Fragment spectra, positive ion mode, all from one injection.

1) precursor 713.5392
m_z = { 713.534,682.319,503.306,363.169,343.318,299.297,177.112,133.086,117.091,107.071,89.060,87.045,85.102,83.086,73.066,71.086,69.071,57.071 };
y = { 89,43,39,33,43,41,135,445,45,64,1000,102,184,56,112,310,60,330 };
Ion C37H77O12+, likely [M+H]+ of C37H76O12; structure open. Class: Organooxygen compounds. (p = 0.92). RT 2696 s.
Structure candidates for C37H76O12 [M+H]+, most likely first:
  CCCCCCCCCCCCCCCOCCOCCOCCOCCOCCOCCOCCOCCOCCOCCOCCO 0.44
  something else 0.56
Peak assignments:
  177.112 C8H17O4+
  133.086 C6H13O3+
  117.091 C6H13O2+
  107.071 C4H11O3+
  89.060 C4H9O2+
  87.045 C4H7O2+
  85.102 C6H13+
  83.086 C6H11+
  73.066 C4H9O+
  71.086 C5H11+
  69.071 C5H9+
  57.071 C4H9+

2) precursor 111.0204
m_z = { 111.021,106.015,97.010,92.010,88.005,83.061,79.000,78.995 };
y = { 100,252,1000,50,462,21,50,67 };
Not annotated. RT 2973 s.

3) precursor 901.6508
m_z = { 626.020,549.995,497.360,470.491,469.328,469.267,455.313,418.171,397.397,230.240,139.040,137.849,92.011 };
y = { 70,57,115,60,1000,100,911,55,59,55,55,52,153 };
Unknown. RT 2952 s.

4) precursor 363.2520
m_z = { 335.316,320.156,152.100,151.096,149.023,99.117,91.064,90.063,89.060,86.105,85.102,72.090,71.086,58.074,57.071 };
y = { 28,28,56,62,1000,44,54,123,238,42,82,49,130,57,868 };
Ion C22H35O4+, likely [M+H]+ of C22H34O4; structure open. Class: Benzene and substituted derivatives. (p = 0.97). RT 2755 s.
Structure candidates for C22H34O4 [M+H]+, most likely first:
  Diisoheptyl phthalate, CC(C)CCCCOC(=O)c1ccccc1C(=O)OCCCCC(C)C 0.25
  Diheptyl phthalate, CCCCCCCOC(=O)c1ccccc1C(=O)OCCCCCCC 0.10
  bis(2-ethylpentyl) benzene-1,2-dicarboxylate, CCCC(CC)COC(=O)c1ccccc1C(=O)OCC(CC)CCC 0.03
  bis(2,4-dimethylpentan-3-yl) benzene-1,2-dicarboxylate, CC(C)C(OC(=O)c1ccccc1C(=O)OC(C(C)C)C(C)C)C(C)C 0.03
  bis(3-ethylpentan-3-yl) benzene-1,2-dicarboxylate, CCC(CC)(CC)OC(=O)c1ccccc1C(=O)OC(CC)(CC)CC 0.03
  something else 0.56
Peak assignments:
  151.096 C6H15O4+
  149.023 C8H5O3+
  99.117 C7H15+
  85.102 C6H13+
  71.086 C5H11+
  57.071 C4H9+

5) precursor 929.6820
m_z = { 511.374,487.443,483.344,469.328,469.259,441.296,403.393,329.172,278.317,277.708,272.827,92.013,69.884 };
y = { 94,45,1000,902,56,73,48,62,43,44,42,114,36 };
Unassigned. RT 3028 s.

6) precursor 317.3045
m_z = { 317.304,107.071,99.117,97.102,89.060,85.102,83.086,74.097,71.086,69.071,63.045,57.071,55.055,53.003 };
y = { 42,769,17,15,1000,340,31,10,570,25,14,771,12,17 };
Ion C19H41O3+, likely [M+H]+ of C19H40O3; structure open. (p = 0.96). RT 2764 s.
Structure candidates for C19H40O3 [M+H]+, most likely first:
  2-(2-pentadecoxyethoxy)ethanol, CCCCCCCCCCCCCCCOCCOCCO 0.25
  CC(C)CCCCCCCCCCCCOCCOCCO (in silico) 0.04
  2-[2-(3,7,11-trimethyldodecoxy)ethoxy]ethanol, CC(C)CCCC(C)CCCC(C)CCOCCOCCO 0.03
  something else 0.68
Peak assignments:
  317.304 C19H41O3+ precursor
  107.071 C4H11O3+
  85.102 C6H13+
  71.086 C5H11+
  57.071 C4H9+

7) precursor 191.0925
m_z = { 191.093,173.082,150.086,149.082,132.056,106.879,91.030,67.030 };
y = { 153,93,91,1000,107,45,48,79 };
Ion C9H11N4O+, likely [M+H]+ of C9H10N4O; structure open. Class: Organonitrogen compounds. (p = 0.97). RT 3291 s.
Structure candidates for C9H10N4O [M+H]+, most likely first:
  CC(=O)Nc1nc(C)c(C#N)c(C)n1 (in silico) 0.13
  CC(=O)Nc1nc(C)nc(C)c1C#N (in silico) 0.03
  something else 0.84
Peak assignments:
  191.093 C9H11N4O+ precursor
  173.082 C9H9N4+ loss of H2O
  149.082 C7H9N4+ loss of C2H2O
  132.056 C7H6N3+ loss of C2H5NO
  91.030 C5H3N2+
  67.030 C3H3N2+

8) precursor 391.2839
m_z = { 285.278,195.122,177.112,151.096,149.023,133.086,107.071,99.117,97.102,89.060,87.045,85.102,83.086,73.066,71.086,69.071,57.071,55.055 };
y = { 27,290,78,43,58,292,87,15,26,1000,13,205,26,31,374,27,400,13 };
The ion is C24H39O4+. (p = 0.99). RT 2609 s.
Peak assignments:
  151.096 C6H15O4+
  149.023 C8H5O3+
  107.071 C4H11O3+
  85.102 C6H13+
  71.086 C5H11+
  57.071 C4H9+

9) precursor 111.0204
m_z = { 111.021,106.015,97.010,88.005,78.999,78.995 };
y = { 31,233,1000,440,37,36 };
No annotation. RT 3213 s.

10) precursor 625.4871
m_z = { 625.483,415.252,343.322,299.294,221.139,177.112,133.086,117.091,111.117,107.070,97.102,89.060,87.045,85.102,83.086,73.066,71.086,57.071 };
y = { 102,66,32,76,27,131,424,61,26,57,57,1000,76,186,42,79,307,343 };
Ion C33H69O10+, likely [M+H]+ of C33H68O10; structure open. Class: Organooxygen compounds. (p = 0.99). RT 2711 s.
Structure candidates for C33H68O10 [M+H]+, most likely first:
  CCCCCCCCCCCCCCCOCCOCCOCCOCCOCCOCCOCCOCCOCCO 0.30
  something else 0.70
Peak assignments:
  625.483 C33H69O10+ precursor
  299.294 C19H39O2+
  177.112 C8H17O4+
  133.086 C6H13O3+
  117.091 C6H13O2+
  107.070 C4H11O3+
  97.102 C7H13+
  89.060 C4H9O2+
  87.045 C4H7O2+
  85.102 C6H13+
  83.086 C6H11+
  73.066 C4H9O+
  71.086 C5H11+
  57.071 C4H9+

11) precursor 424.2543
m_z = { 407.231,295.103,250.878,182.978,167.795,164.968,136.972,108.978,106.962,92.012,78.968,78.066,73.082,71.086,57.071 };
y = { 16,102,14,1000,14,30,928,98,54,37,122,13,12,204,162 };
Ion C20H42NO4S2+, likely [M+NH4]+ of C20H38O4S2; structure open. (p = 0.93). RT 2832 s.
Structure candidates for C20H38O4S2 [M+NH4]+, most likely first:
  CCCCC(CC)COC(=O)CSSCC(=O)OCC(CC)CCCC 0.21
  CC(C)CCCCCOC(=O)CSSCC(=O)OCCCCCC(C)C 0.07
  octyl 2-[(2-octoxy-2-oxoethyl)disulfanyl]acetate, CCCCCCCCOC(=O)CSSCC(=O)OCCCCCCCC 0.04
  CCCCCC(CC)OC(=O)CSSCC(=O)OC(CC)CCCCC 0.04
  something else 0.64
Peak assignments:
  182.978 C4H7O4S2+
  136.972 C3H5O2S2+
  108.978 C2H5OS2+
  106.962 C2H3OS2+
  78.968 CH3S2+
  71.086 C5H11+
  57.071 C4H9+

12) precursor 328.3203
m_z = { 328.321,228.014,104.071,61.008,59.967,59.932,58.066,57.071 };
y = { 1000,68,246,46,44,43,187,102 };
The ion is C20H42NO2+. Class: Carboxylic acids and derivatives. (p = 1.00). RT 2876 s.
Peak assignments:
  328.321 C20H42NO2+ precursor
  104.071 C4H10NO2+
  58.066 C3H8N+
  57.071 C4H9+

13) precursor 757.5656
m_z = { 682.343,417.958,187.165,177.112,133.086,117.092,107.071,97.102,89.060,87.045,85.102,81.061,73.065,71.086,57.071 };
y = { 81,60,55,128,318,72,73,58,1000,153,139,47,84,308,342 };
Ion C39H81O13+, likely [M+H]+ of C39H80O13; structure open. Class: Organooxygen compounds. (p = 0.96). RT 2676 s.
Structure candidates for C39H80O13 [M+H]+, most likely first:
  CCCCCCCCCCCCCCCOCCOCCOCCOCCOCCOCCOCCOCCOCCOCCOCCOCCO 0.44
  something else 0.56
Peak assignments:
  177.112 C8H17O4+
  133.086 C6H13O3+
  117.092 C6H13O2+
  107.071 C4H11O3+
  97.102 C7H13+
  89.060 C4H9O2+
  87.045 C4H7O2+
  85.102 C6H13+
  73.065 C4H9O+
  71.086 C5H11+
  57.071 C4H9+

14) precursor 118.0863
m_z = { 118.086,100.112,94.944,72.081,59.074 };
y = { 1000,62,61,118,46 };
The ion is C5H12NO2+. Class: Carboxylic acids and derivatives. (p = 0.92). RT 3154 s.
Peak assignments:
  118.086 C5H12NO2+ precursor
  72.081 C4H10N+ loss of CH2O2

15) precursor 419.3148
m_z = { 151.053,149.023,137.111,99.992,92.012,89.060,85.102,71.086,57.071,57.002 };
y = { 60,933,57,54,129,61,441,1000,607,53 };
No annotation. RT 2880 s.

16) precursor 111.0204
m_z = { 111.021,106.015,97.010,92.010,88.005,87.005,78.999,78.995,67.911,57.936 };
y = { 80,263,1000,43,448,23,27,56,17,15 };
Not annotated. RT 2891 s.

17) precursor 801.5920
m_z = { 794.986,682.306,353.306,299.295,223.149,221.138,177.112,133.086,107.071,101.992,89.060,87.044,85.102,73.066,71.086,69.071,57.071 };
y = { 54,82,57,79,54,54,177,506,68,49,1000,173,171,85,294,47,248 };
Ion C41H85O14+, likely [M+H]+ of C41H84O14; structure open. Class: Organooxygen compounds. (p = 0.90). RT 2669 s.
Structure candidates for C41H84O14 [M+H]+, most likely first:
  CCCCCCCCCCCCCCCOCCOCCOCCOCCOCCOCCOCCOCCOCCOCCOCCOCCOCCO 0.30
  something else 0.70
Peak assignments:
  353.306 C22H41O3+
  299.295 C19H39O2+
  223.149 C17H19+
  221.138 C10H21O5+
  177.112 C8H17O4+
  133.086 C6H13O3+
  107.071 C4H11O3+
  89.060 C4H9O2+
  87.044 C4H7O2+
  85.102 C6H13+
  73.066 C4H9O+
  71.086 C5H11+
  69.071 C5H9+
  57.071 C4H9+

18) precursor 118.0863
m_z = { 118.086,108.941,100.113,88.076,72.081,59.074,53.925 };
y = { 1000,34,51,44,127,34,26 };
The ion is C5H12NO2+. Class: Carboxylic acids and derivatives. (p = 0.96). RT 3108 s.
Peak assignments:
  118.086 C5H12NO2+ precursor
  88.076 C4H10NO+ loss of CH2O
  72.081 C4H10N+ loss of CH2O2

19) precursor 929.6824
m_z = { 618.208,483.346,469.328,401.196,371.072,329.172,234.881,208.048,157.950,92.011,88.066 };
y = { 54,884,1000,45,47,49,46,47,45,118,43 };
Unknown. RT 2827 s.

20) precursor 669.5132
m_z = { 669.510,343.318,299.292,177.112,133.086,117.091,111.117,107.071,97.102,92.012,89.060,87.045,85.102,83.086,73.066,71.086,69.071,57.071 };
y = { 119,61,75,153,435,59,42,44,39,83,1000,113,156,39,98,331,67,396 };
The ion is C35H73O11+. Class: Organooxygen compounds. (p = 0.98). RT 2692 s.
Peak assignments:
  669.510 C35H73O11+ precursor
  177.112 C8H17O4+
  133.086 C6H13O3+
  117.091 C6H13O2+
  111.117 C8H15+
  107.071 C4H11O3+
  89.060 C4H9O2+
  87.045 C4H7O2+
  85.102 C6H13+
  73.066 C4H9O+
  71.086 C5H11+
  69.071 C5H9+
  57.071 C4H9+

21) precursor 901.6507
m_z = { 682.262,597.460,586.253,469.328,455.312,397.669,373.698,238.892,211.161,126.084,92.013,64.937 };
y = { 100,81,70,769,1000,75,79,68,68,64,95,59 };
Not annotated. RT 3276 s.

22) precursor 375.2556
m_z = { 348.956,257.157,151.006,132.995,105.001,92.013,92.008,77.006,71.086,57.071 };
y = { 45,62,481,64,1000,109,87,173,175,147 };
Ion C20H39O4S+, likely [M+H]+ of C20H38O4S; structure open. (p = 0.98). RT 2769 s.
Peak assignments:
  257.157 C14H25O2S+
  151.006 C4H7O4S+
  105.001 C3H5O2S+
  77.006 C2H5OS+
  71.086 C5H11+
  57.071 C4H9+

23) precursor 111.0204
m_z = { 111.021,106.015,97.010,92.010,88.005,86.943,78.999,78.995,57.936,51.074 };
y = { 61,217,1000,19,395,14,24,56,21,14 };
Unassigned. RT 3007 s.

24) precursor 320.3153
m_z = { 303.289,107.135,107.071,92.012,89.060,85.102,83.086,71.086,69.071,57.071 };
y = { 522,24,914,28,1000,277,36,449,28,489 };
Ion C18H42NO3+, likely [M+NH4]+ of C18H38O3; structure open. (p = 0.94). RT 2634 s.
Structure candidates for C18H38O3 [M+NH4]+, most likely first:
  2-(2-tetradecoxyethoxy)ethanol, CCCCCCCCCCCCCCOCCOCCO 0.50
  something else 0.50
Peak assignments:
  107.071 C4H11O3+
  85.102 C6H13+
  71.086 C5H11+
  57.071 C4H9+

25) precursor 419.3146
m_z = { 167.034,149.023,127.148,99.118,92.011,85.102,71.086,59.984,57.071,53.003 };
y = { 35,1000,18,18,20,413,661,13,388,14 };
No annotation. RT 3121 s.

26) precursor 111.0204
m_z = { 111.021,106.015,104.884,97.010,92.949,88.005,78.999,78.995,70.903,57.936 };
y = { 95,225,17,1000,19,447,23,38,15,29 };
Unassigned. RT 2904 s.

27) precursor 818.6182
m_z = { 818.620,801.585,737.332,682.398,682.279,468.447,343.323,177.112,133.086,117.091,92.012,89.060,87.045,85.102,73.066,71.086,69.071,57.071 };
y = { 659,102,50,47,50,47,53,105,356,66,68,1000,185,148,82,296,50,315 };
Ion C41H88NO14+, likely [M+NH4]+ of C41H84O14; structure open. Class: Organooxygen compounds. (p = 0.90). RT 2666 s.
Structure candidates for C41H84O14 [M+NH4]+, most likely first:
  CCCCCCCCCCCCCCCOCCOCCOCCOCCOCCOCCOCCOCCOCCOCCOCCOCCOCCO 0.51
  something else 0.49
Peak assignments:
  818.620 C41H88NO14+ precursor
  133.086 C6H13O3+
  117.091 C6H13O2+
  89.060 C4H9O2+
  87.045 C4H7O2+
  85.102 C6H13+
  73.066 C4H9O+
  71.086 C5H11+
  69.071 C5H9+
  57.071 C4H9+

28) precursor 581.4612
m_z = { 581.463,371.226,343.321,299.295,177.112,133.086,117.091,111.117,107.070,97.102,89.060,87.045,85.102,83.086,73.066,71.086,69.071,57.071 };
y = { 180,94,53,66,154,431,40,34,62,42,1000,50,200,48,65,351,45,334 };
Ion C31H65O9+, likely [M+H]+ of C31H64O9; structure open. Class: Organooxygen compounds. (p = 0.99). RT 2712 s.
Structure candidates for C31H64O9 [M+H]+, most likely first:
  CCCCCCCCCCCCCCCOCCOCCOCCOCCOCCOCCOCCOCCO 0.46
  something else 0.54
Peak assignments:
  581.463 C31H65O9+ precursor
  343.321 C21H43O3+
  299.295 C19H39O2+
  117.091 C6H13O2+
  107.070 C4H11O3+
  97.102 C7H13+
  87.045 C4H7O2+
  85.102 C6H13+
  83.086 C6H11+
  73.066 C4H9O+
  71.086 C5H11+
  69.071 C5H9+
  57.071 C4H9+

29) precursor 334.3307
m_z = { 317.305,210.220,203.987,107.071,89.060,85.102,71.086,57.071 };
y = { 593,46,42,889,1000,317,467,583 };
Ion C19H44NO3+, likely [M+NH4]+ of C19H40O3; structure open. Class: Organooxygen compounds. (p = 0.91). RT 2769 s.
Structure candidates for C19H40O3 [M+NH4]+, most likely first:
  2-(2-pentadecoxyethoxy)ethanol, CCCCCCCCCCCCCCCOCCOCCO 0.38
  CC(C)CCCCCCCCCCCCOCCOCCO (in silico) 0.06
  2-[2-(3,7,11-trimethyldodecoxy)ethoxy]ethanol, CC(C)CCCC(C)CCCC(C)CCOCCOCCO 0.04
  something else 0.52
Peak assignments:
  317.305 C19H41O3+ loss of NH3
  107.071 C4H11O3+
  85.102 C6H13+
  71.086 C5H11+
  57.071 C4H9+

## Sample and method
Instrument: Q Exactive
Sample: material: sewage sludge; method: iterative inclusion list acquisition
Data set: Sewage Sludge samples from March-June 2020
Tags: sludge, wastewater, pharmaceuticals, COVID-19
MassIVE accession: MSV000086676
